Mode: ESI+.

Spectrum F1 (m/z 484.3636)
mass: 79.054 height: 0.47 ann: C6H7+; mass: 81.070 height: 1.00 ann: C6H9+; mass: 91.054 height: 0.24 ann: C7H7+; mass: 93.070 height: 0.68 ann: C7H9+; mass: 95.086 height: 0.89 ann: C7H11+; mass: 105.070 height: 0.21 ann: C8H9+; mass: 107.086 height: 0.42 ann: C8H11+; mass: 109.101 height: 0.41 ann: C8H13+; mass: 121.101 height: 0.73; mass: 135.117 height: 0.50; mass: 149.132 height: 0.24 ann: C11H17+; mass: 175.148 height: 0.23 ann: C13H19+; mass: 287.273 height: 0.36 ann: C21H35+ (C6H15NO6 lost); mass: 347.295 height: 0.21 ann: C23H39O2+ (C4H11NO4 lost)
Composition C27H50NO6+; not identified further. Eluted at 13.1 min.

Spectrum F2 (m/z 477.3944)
mass: 71.086 height: 0.24 ann: C5H11+; mass: 81.070 height: 0.24 ann: C6H9+; mass: 83.086 height: 0.19 ann: C6H11+; mass: 85.101 height: 0.17 ann: C6H13+; mass: 95.086 height: 0.24 ann: C7H11+; mass: 97.101 height: 0.15 ann: C7H13+; mass: 123.080 height: 0.16 ann: C8H11O+; mass: 125.060 height: 0.18 ann: C7H9O2+; mass: 127.075 height: 0.33 ann: C7H11O2+; mass: 139.075 height: 1.00 ann: C8H11O2+; mass: 151.075 height: 0.14 ann: C9H11O2+; mass: 417.374 height: 0.20 ann: C28H49O2+ (C2H4O2 lost); mass: 445.368 height: 0.73 ann: C29H49O3+ (CH4O lost); mass: 477.396 height: 0.31 ann: C30H53O4+ (precursor)
Composition C30H53O4+; not identified further. Eluted at 13.2 min.

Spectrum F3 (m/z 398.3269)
mass: 81.070 height: 0.18 ann: C6H9+; mass: 83.049 height: 0.28 ann: C5H7O+; mass: 93.070 height: 0.10 ann: C7H9+; mass: 95.086 height: 0.21 ann: C7H11+; mass: 107.086 height: 0.12 ann: C8H11+; mass: 109.101 height: 0.14 ann: C8H13+; mass: 111.044 height: 0.15 ann: C6H7O2+; mass: 119.085 height: 0.09 ann: C9H11+; mass: 121.101 height: 0.20; mass: 135.117 height: 0.14; mass: 149.133 height: 0.07 ann: C11H17+; mass: 321.278 height: 0.29 ann: C21H37O2+ (C2H7NO2 lost); mass: 339.289 height: 1.00 ann: C21H39O3+ (C2H5NO lost); mass: 381.299 height: 0.25 ann: C23H41O4+ (NH3 lost)
Composition C23H44NO4+; not identified further. Eluted at 13.2 min.

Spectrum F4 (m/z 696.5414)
mass: 79.054 height: 0.05 ann: C6H7+; mass: 81.070 height: 0.07 ann: C6H9+; mass: 91.054 height: 0.06 ann: C7H7+; mass: 93.070 height: 0.07 ann: C7H9+; mass: 94.065 height: 0.11 ann: C6H8N+; mass: 95.086 height: 0.06 ann: C7H11+; mass: 96.081 height: 0.04 ann: C6H10N+; mass: 107.086 height: 0.04 ann: C8H11+; mass: 121.101 height: 0.05; mass: 250.253 height: 0.06 ann: C17H32N+; mass: 262.253 height: 1.00 ann: C18H32N+; mass: 280.263 height: 0.06 ann: C18H34NO+; mass: 516.477 height: 0.16 ann: C34H62NO2+ (C6H12O6 lost); mass: 518.494 height: 0.06 ann: C34H64NO2+ (C6H10O6 lost)
Ion C40H74NO8+, likely [M+H]+ of C40H73NO8; structure open. Likely class: Sphingolipids. Eluted at 13.3 min.

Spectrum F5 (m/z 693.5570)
mass: 71.086 height: 0.03; mass: 81.070 height: 0.14 ann: C6H9+; mass: 83.086 height: 0.06 ann: C6H11+; mass: 84.045 height: 0.05 ann: C4H6NO+; mass: 95.086 height: 0.13 ann: C7H11+; mass: 97.101 height: 0.04 ann: C7H13+; mass: 109.101 height: 0.05 ann: C8H13+; mass: 266.287 height: 0.07; mass: 308.295 height: 0.07 ann: C20H38NO+; mass: 326.306 height: 0.12 ann: C20H40NO2+; mass: 534.523 height: 0.09 ann: C35H68NO2+ (C2H10NO5P lost); mass: 552.535 height: 1.00 ann: C35H70NO3+ (C2H8NO4P lost); mass: 693.557 height: 0.09 ann: C37H78N2O7P+ (precursor)
Ion C37H78N2O7P+, likely [M+H]+ of C37H77N2O7P; structure open. Eluted at 13.3 min.

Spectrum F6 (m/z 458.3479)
mass: 79.054 height: 0.55 ann: C6H7+; mass: 81.070 height: 0.42 ann: C6H9+; mass: 83.086 height: 0.11 ann: C6H11+; mass: 91.054 height: 0.16 ann: C7H7+; mass: 93.070 height: 1.00 ann: C7H9+; mass: 95.086 height: 0.36 ann: C7H11+; mass: 107.086 height: 0.51 ann: C8H11+; mass: 109.101 height: 0.19 ann: C8H13+; mass: 121.101 height: 0.49; mass: 123.116 height: 0.10 ann: C9H15+; mass: 135.117 height: 0.47; mass: 149.133 height: 0.22 ann: C11H17+; mass: 261.258 height: 0.40 ann: C19H33+ (C6H15NO6 lost); mass: 321.279 height: 0.22 ann: C21H37O2+ (C4H11NO4 lost)
Ion C25H48NO6+, likely [M+NH4]+ of C25H44O6; structure open. Eluted at 13.3 min.

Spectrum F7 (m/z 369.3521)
mass: 81.070 height: 0.50 ann: C6H9+; mass: 93.070 height: 0.22 ann: C7H9+; mass: 95.086 height: 0.48 ann: C7H11+; mass: 105.070 height: 0.26 ann: C8H9+; mass: 107.086 height: 0.25 ann: C8H11+; mass: 109.101 height: 0.48 ann: C8H13+; mass: 119.085 height: 0.22 ann: C9H11+; mass: 133.101 height: 0.21 ann: C10H13+; mass: 135.117 height: 0.39; mass: 147.117 height: 0.66 ann: C11H15+; mass: 149.132 height: 0.22 ann: C11H17+; mass: 161.132 height: 0.47 ann: C12H17+; mass: 175.148 height: 0.21 ann: C13H19+ (C14H26 lost); mass: 369.352 height: 1.00 ann: C27H45+ (precursor)
Composition C27H45+; not identified further. Eluted at 13.3 min.

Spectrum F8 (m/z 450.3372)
mass: 80.050 height: 0.09 ann: C5H6N+; mass: 81.070 height: 0.05 ann: C6H9+; mass: 91.054 height: 0.11 ann: C7H7+; mass: 95.086 height: 0.04 ann: C7H11+; mass: 103.054 height: 0.14 ann: C8H7+; mass: 105.070 height: 0.05 ann: C8H9+; mass: 107.049 height: 0.04 ann: C7H7O+; mass: 131.049 height: 0.08 ann: C9H7O+; mass: 170.097 height: 0.06 ann: C12H12N+; mass: 182.097 height: 0.14 ann: C13H12N+; mass: 184.112 height: 0.13 ann: C13H14N+; mass: 228.101 height: 0.43 ann: C14H14NO2+; mass: 404.332 height: 0.09 ann: C29H42N+ (CH2O2 lost); mass: 450.336 height: 1.00 ann: C30H44NO2+ (precursor)
Composition C30H44NO2+; not identified further. Eluted at 13.3 min.

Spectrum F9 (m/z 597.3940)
mass: 81.070 height: 0.15 ann: C6H9+; mass: 93.070 height: 0.15 ann: C7H9+; mass: 105.070 height: 0.22 ann: C8H9+; mass: 107.086 height: 0.39 ann: C8H11+; mass: 109.102 height: 0.21 ann: C8H13+; mass: 119.085 height: 0.55 ann: C9H11+; mass: 131.085 height: 0.14 ann: C10H11+; mass: 133.101 height: 0.21 ann: C10H13+; mass: 135.081 height: 0.18 ann: C9H11O+; mass: 145.101 height: 0.21 ann: C11H13+; mass: 147.117 height: 1.00 ann: C11H15+; mass: 157.101 height: 0.21 ann: C12H13+; mass: 173.132 height: 0.24 ann: C13H17+; mass: 201.127 height: 0.15 ann: C14H17O+
Composition C40H53O4+; not identified further. Eluted at 13.4 min.

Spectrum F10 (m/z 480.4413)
mass: 81.070 height: 0.03; mass: 82.065 height: 0.11 ann: C5H8N+; mass: 95.086 height: 0.04 ann: C7H11+; mass: 196.206 height: 0.21 ann: C13H26N+; mass: 208.206 height: 1.00 ann: C14H26N+; mass: 226.217 height: 0.08 ann: C14H28NO+; mass: 450.431 height: 0.03; mass: 462.430 height: 0.05 ann: C30H56NO2+ (H2O lost)
Ion C30H58NO3+, likely [M+H]+ of C30H57NO3; structure open. Eluted at 13.4 min.

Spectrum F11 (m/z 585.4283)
mass: 81.070 height: 0.16; mass: 93.070 height: 0.11 ann: C7H9+; mass: 95.086 height: 0.12 ann: C7H11+; mass: 105.070 height: 0.10 ann: C8H9+; mass: 107.085 height: 0.15 ann: C8H11+; mass: 109.101 height: 1.00 ann: C8H13+; mass: 119.086 height: 0.21 ann: C9H11+; mass: 121.101 height: 0.09; mass: 133.101 height: 0.12 ann: C10H13+; mass: 143.085 height: 0.08 ann: C11H11+; mass: 145.101 height: 0.14 ann: C11H13+; mass: 157.102 height: 0.11 ann: C12H13+; mass: 159.118 height: 0.11 ann: C12H15+; mass: 299.140 height: 0.10
[M+H]+ of C40H56O3. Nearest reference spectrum Antheraxanthin, CC(C=CC=C(C)C=CC1=C(C)CC(O)CC1(C)C)=CC=CC=C(C)C=CC=C(C)C=CC12OC1(C)CC(O)CC2(C)C; the fit is partial, so an isomer is as likely. Eluted at 13.4 min.

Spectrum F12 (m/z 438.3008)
mass: 79.054 height: 0.04 ann: C6H7+; mass: 81.070 height: 0.14 ann: C6H9+; mass: 95.085 height: 0.11 ann: C7H11+; mass: 142.065 height: 0.03 ann: C10H8N+; mass: 158.060 height: 0.06 ann: C10H8NO+; mass: 170.060 height: 0.06 ann: C11H8NO+; mass: 172.075 height: 0.11 ann: C11H10NO+; mass: 186.055 height: 0.12 ann: C11H8NO2+; mass: 198.055 height: 0.19 ann: C12H8NO2+; mass: 200.071 height: 0.18 ann: C12H10NO2+; mass: 204.065 height: 0.04 ann: C11H10NO3+; mass: 216.066 height: 0.28 ann: C12H10NO3+; mass: 420.290 height: 0.54 ann: C28H38NO2+ (H2O lost); mass: 438.300 height: 1.00 ann: C28H40NO3+ (precursor)
Composition C28H40NO3+; not identified further. Eluted at 13.5 min.

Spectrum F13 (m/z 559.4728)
mass: 79.054 height: 0.33 ann: C6H7+; mass: 81.070 height: 0.88 ann: C6H9+; mass: 83.086 height: 0.61 ann: C6H11+; mass: 91.055 height: 0.30 ann: C7H7+; mass: 93.070 height: 0.49 ann: C7H9+; mass: 95.086 height: 1.00 ann: C7H11+; mass: 97.101 height: 0.35 ann: C7H13+; mass: 107.085 height: 0.33 ann: C8H11+; mass: 109.101 height: 0.49 ann: C8H13+; mass: 121.101 height: 0.55; mass: 135.117 height: 0.40; mass: 151.112 height: 0.32 ann: C10H15O+; mass: 265.253 height: 0.45 ann: C18H33O+; mass: 277.216 height: 0.57 ann: C18H29O2+
Composition C36H63O4+; not identified further. Likely class: Fatty Acyls. Eluted at 13.6 min.

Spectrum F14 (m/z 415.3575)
mass: 81.070 height: 0.04 ann: C6H9+; mass: 91.054 height: 0.05 ann: C7H7+; mass: 95.086 height: 0.03; mass: 119.086 height: 1.00 ann: C9H11+; mass: 123.080 height: 0.03; mass: 135.080 height: 0.07 ann: C9H11O+; mass: 151.075 height: 0.48 ann: C9H11O2+; mass: 177.091 height: 0.24 ann: C11H13O2+; mass: 191.107 height: 0.33 ann: C12H15O2+; mass: 205.122 height: 0.17 ann: C13H17O2+; mass: 415.357 height: 0.07 ann: C28H47O2+ (precursor)
Composition C28H47O2+; not identified further. Eluted at 13.6 min.

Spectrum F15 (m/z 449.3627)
mass: 71.086 height: 0.23 ann: C5H11+; mass: 81.070 height: 0.27 ann: C6H9+; mass: 83.086 height: 0.28 ann: C6H11+; mass: 95.086 height: 0.35 ann: C7H11+; mass: 97.101 height: 0.23 ann: C7H13+; mass: 99.044 height: 0.25 ann: C5H7O2+; mass: 109.101 height: 0.25 ann: C8H13+; mass: 125.060 height: 0.42 ann: C7H9O2+; mass: 137.059 height: 0.16 ann: C8H9O2+; mass: 163.076 height: 0.21 ann: C10H11O2+; mass: 403.357 height: 1.00 ann: C27H47O2+ (CH2O2 lost); mass: 413.341 height: 0.17 ann: C28H45O2+ (2 H2O lost); mass: 431.352 height: 0.58 ann: C28H47O3+ (H2O lost); mass: 449.363 height: 0.57 ann: C28H49O4+ (precursor)
Composition C28H49O4+; not identified further. Eluted at 13.6 min.

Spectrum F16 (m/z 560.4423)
mass: 81.070 height: 0.07 ann: C6H9+; mass: 93.070 height: 0.06 ann: C7H9+; mass: 95.086 height: 0.10 ann: C7H11+; mass: 109.101 height: 0.08 ann: C8H13+; mass: 121.065 height: 0.06 ann: C8H9O+; mass: 136.089 height: 0.09; mass: 137.096 height: 0.07 ann: C9H13O+; mass: 164.083 height: 0.35 ann: C10H12O2+•; mass: 165.091 height: 1.00 ann: C10H13O2+; mass: 205.122 height: 0.11 ann: C13H17O2+; mass: 222.147 height: 0.06; mass: 426.351 height: 0.10; mass: 444.361 height: 0.09 ann: C32H46N+ (CH12N2O4 lost); mass: 542.433 height: 0.75 ann: C33H56N3O3+ (H2O lost)
Formula C33H57N3O4 ([M+H]+), rings plus double bonds: 7. No structure assigned. Eluted at 13.7 min.

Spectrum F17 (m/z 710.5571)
mass: 79.055 height: 0.10 ann: C6H7+; mass: 81.034 height: 0.09 ann: C5H5O+; mass: 81.070 height: 0.16 ann: C6H9+; mass: 93.070 height: 0.10 ann: C7H9+; mass: 95.086 height: 0.13 ann: C7H11+; mass: 96.081 height: 0.12 ann: C6H10N+; mass: 105.070 height: 0.10 ann: C8H9+; mass: 107.085 height: 0.10 ann: C8H11+; mass: 119.086 height: 0.10 ann: C9H11+; mass: 133.101 height: 0.08 ann: C10H13+; mass: 147.117 height: 0.09 ann: C11H15+; mass: 259.242 height: 0.15 ann: C19H31+; mass: 276.269 height: 1.00 ann: C19H34N+; mass: 530.493 height: 0.13 ann: C35H64NO2+ (C6H12O6 lost)
Composition C41H76NO8+; not identified further. Eluted at 13.7 min.

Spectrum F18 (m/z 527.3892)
mass: 81.070 height: 0.33 ann: C6H9+; mass: 95.085 height: 0.68 ann: C7H11+; mass: 105.070 height: 0.28 ann: C8H9+; mass: 107.086 height: 0.43 ann: C8H11+; mass: 109.101 height: 1.00 ann: C8H13+; mass: 119.086 height: 0.52 ann: C9H11+; mass: 133.101 height: 0.39 ann: C10H13+; mass: 145.101 height: 0.31 ann: C11H13+; mass: 147.117 height: 0.28 ann: C11H15+; mass: 187.148 height: 0.31 ann: C14H19+; mass: 189.164 height: 0.38 ann: C14H21+; mass: 201.164 height: 0.42 ann: C15H21+; mass: 203.179 height: 0.36 ann: C15H23+; mass: 527.386 height: 0.52 ann: C37H51O2+ (precursor)
Precursor ion composition C37H51O2+; no structure assigned. Eluted at 13.7 min.

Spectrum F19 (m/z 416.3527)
mass: 80.050 height: 0.11 ann: C5H6N+; mass: 81.070 height: 0.07 ann: C6H9+; mass: 94.065 height: 0.16 ann: C6H8N+; mass: 95.085 height: 0.05 ann: C7H11+; mass: 106.065 height: 0.06 ann: C7H8N+; mass: 119.086 height: 0.33 ann: C9H11+; mass: 120.089 height: 0.18; mass: 136.112 height: 0.05 ann: C9H14N+; mass: 138.055 height: 0.26 ann: C7H8NO2+; mass: 148.112 height: 0.04 ann: C10H14N+; mass: 150.128 height: 0.04 ann: C10H16N+; mass: 194.118 height: 0.27 ann: C11H16NO2+; mass: 370.346 height: 0.11 ann: C26H44N+ (CH2O2 lost); mass: 416.352 height: 1.00 ann: C27H46NO2+ (precursor)
Composition C27H46NO2+; not identified further. Eluted at 13.7 min.

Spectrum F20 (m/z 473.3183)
mass: 173.036 height: 0.05 ann: C7H10O3P+; mass: 249.067 height: 0.76 ann: C13H14O3P+; mass: 305.130 height: 0.58 ann: C17H22O3P+ (C12H24 lost); mass: 361.193 height: 1.00 ann: C21H30O3P+ (C8H16 lost); mass: 417.255 height: 0.44 ann: C25H38O3P+ (C4H8 lost); mass: 473.316 height: 0.08 ann: C29H46O3P+ (precursor)
Ion C29H46O3P+, likely [M+H]+ of C29H45O3P; structure open. Eluted at 13.8 min.
Structure candidates for C29H45O3P [M+H]+, most likely first: CC(C)(C)c1ccc(OP(C)(=O)Oc2ccc(C(C)(C)C)cc2C(C)(C)C)c(C(C)(C)C)c1 (25%); bis(2,4-ditert-butylphenyl) methyl phosphite, COP(Oc1ccc(C(C)(C)C)cc1C(C)(C)C)Oc1ccc(C(C)(C)C)cc1C(C)(C)C (14%); Cc1cc(C(C)(C)C)c(OP(O)Oc2ccc(C(C)(C)C)cc2C(C)(C)C)c(C(C)(C)C)c1 (11%); none of these (50%)

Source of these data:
Organisms in the study include: Homo sapiens, Solanum lycopersicum
Acquired on: Q Exactive
Material: mixture of extracts
Group: mixture percent fecal 1_fecal 2_tomato_serum: 50_50_0_0
Extract: 70/30 methanol/water, SPE
Method: C18-polar chromatography, positive mode, Q Exactive
Title: Gradient benchmark dataset for ordination methods (q-Orbitrap data only)
Accession: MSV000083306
